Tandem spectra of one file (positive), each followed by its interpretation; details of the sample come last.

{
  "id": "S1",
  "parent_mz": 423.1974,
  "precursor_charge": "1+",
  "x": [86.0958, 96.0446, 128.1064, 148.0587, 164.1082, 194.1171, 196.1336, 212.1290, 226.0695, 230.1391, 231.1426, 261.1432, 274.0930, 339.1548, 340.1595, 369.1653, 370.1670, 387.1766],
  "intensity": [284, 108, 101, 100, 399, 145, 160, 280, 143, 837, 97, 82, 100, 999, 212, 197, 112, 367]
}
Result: Likely formula C17H30N2O10 ([M+H]+, ion C17H31N2O10+). Confidence 0.94. Eluted at 0.9 min.
Ranked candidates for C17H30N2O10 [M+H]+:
N-Fructosyl isoleucylglutamate, CCC(C)C(NCC1(O)OCC(O)C(O)C1O)C(=O)NC(CCC(=O)O)C(=O)O, p=0.14
CC(C)CC(NCC(=O)C(O)C(O)C(O)CO)C(=O)NC(CCC(=O)O)C(=O)O (in silico), p=0.10
not listed, p=0.76
Peaks:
m/z 86.0958 C5H12N+
m/z 96.0446 C5H6NO+
m/z 128.1064 C7H14NO+
m/z 194.1171 C11H16NO2+
m/z 196.1336 C11H18NO2+
m/z 212.1290 C11H18NO3+
m/z 230.1391 C11H20NO4+
m/z 261.1432 C11H21N2O5+
m/z 274.0930 C11H16NO7+
m/z 339.1548 C16H23N2O6+ loss of CH8O4
m/z 369.1653 C17H25N2O7+ loss of 3 H2O
m/z 387.1766 C17H27N2O8+ loss of 2 H2O

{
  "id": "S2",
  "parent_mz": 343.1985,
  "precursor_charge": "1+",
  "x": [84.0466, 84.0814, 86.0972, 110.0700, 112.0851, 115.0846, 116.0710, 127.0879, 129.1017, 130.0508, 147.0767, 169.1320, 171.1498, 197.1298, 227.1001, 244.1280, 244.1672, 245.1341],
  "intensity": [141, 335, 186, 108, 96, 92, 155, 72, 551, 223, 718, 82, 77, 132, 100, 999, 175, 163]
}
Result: Likely formula C15H26N4O5 ([M+H]+, ion C15H27N4O5+). Confidence 0.95. Eluted at 0.9 min.
Ranked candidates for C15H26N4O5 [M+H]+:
Val-Pro-Gln, CC(C)C(N)C(=O)N1CCCC1C(=O)NC(CCC(N)=O)C(=O)O, p=0.53
not listed, p=0.47
Peaks:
m/z 84.0814 C5H10N+
m/z 86.0972 C5H12N+
m/z 116.0710 C5H10NO2+
m/z 129.1017 C6H13N2O+
m/z 130.0508 C5H8NO3+
m/z 147.0767 C5H11N2O3+
m/z 171.1498 C9H19N2O+
m/z 244.1280 C10H18N3O4+ loss of C5H9NO

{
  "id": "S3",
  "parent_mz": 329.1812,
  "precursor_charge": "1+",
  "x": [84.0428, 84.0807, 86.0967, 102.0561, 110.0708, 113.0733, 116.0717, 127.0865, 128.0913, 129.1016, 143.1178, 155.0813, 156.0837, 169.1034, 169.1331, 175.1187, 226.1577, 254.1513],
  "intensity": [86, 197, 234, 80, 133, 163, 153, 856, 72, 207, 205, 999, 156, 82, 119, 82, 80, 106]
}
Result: Likely formula C14H24N4O5 ([M+H]+, ion C14H25N4O5+). Likely class: Polypeptides. Confidence 0.95. Eluted at 1.0 min.
Ranked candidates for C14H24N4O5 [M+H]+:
CC(C)C(NC(=O)C1CCCN1C(=O)CN)C(=O)NCC(=O)O (in silico), p=0.13
not listed, p=0.87
Peaks:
m/z 84.0807 C5H10N+
m/z 86.0967 C5H12N+
m/z 110.0708 C5H8N3+
m/z 127.0865 C6H11N2O+
m/z 129.1016 C6H13N2O+
m/z 143.1178 C7H15N2O+
m/z 155.0813 C7H11N2O2+
m/z 169.1331 C9H17N2O+
m/z 175.1187 C6H15N4O2+

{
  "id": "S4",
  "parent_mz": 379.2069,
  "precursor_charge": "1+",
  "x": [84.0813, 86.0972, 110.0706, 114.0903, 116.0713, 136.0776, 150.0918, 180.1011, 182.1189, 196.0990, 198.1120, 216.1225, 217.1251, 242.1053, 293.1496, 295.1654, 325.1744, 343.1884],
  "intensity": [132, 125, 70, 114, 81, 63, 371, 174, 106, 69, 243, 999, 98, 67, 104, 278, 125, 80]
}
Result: Likely formula C16H30N2O8 ([M+H]+, ion C16H31N2O8+). Confidence 0.94. Eluted at 1.0 min.
Ranked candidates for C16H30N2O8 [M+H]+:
CC(C)C(NC(=O)C(NCC(=O)C(O)C(O)C(O)CO)C(C)C)C(=O)O (in silico), p=0.10
CC(C)C(NC(=O)C(NCC1(O)OCC(O)C(O)C1O)C(C)C)C(=O)O (in silico), p=0.04
not listed, p=0.86
Peaks:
m/z 84.0813 C5H10N+
m/z 86.0972 C5H12N+
m/z 116.0713 C5H10NO2+
m/z 150.0918 C9H12NO+
m/z 180.1011 C10H14NO2+
m/z 198.1120 C10H16NO3+
m/z 216.1225 C10H18NO4+
m/z 293.1496 C15H21N2O4+ loss of CH10O4
m/z 295.1654 C15H23N2O4+ loss of CH8O4
m/z 325.1744 C16H25N2O5+ loss of 3 H2O
m/z 343.1884 C16H27N2O6+ loss of 2 H2O

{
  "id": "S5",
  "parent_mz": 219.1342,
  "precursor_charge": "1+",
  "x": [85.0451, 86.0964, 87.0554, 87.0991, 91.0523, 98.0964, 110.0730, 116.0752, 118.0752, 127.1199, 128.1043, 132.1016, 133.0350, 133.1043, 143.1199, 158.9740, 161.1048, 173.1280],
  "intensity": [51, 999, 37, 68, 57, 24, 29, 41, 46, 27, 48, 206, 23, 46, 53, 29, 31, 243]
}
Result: Likely formula C9H18N2O4 ([M+H]+, ion C9H19N2O4+). Confidence 0.91. Eluted at 1.1 min.
Ranked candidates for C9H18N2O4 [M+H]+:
Serylleucine, CC(C)CC(NC(=O)C(N)CO)C(=O)O, p=0.30
Ser-Ile, CCC(C)C(NC(=O)C(N)CO)C(=O)O, p=0.06
not listed, p=0.64
Peaks:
m/z 86.0964 C5H12N+
m/z 132.1016 C6H14NO2+ loss of C3H5NO2
m/z 173.1280 C8H17N2O2+ loss of CH2O2

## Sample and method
Species: Prevotella nigrescens
Instrument: maXis
Strain: Prevotella nigrescens CC14M
Method: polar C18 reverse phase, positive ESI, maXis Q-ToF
Material: bacterial culture
Time: 72 h anaerobic incubation
Medium: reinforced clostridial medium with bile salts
Extract: methanol
Study: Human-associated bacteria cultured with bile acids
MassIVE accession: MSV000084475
